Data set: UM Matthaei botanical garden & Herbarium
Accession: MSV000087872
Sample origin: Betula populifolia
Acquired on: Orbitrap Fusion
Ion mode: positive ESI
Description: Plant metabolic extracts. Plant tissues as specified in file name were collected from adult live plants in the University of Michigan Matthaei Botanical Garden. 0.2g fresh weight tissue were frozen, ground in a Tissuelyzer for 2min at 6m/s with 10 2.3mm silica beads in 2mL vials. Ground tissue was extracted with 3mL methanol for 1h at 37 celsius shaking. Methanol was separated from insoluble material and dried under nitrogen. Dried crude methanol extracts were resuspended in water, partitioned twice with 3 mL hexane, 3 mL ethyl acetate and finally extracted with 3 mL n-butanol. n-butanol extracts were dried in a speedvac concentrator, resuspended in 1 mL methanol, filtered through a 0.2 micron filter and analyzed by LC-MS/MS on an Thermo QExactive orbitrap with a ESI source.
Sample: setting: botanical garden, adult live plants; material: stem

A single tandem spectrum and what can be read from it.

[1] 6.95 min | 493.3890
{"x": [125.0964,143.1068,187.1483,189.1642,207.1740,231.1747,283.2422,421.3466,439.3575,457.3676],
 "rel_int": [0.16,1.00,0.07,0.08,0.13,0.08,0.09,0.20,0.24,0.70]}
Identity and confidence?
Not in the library, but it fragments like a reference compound (CC(C)(O)C1CCC(C)(C2CCC3(C)C2C(O)CC2C4(C)CCC(O)C(C)(C)C4CCC23C)O1) offset by +15.9949 = +O. Formula C30H52O5, [M+H]+. The formula is firmer than the structure.
Peak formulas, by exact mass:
125.0964 C8H13O+
143.1068 C8H15O2+
189.1642 C14H21+
207.1740 C14H23O+
231.1747 C16H23O+
439.3575 C30H47O2+ (loss of 3 H2O)
457.3676 C30H49O3+ (loss of 2 H2O)
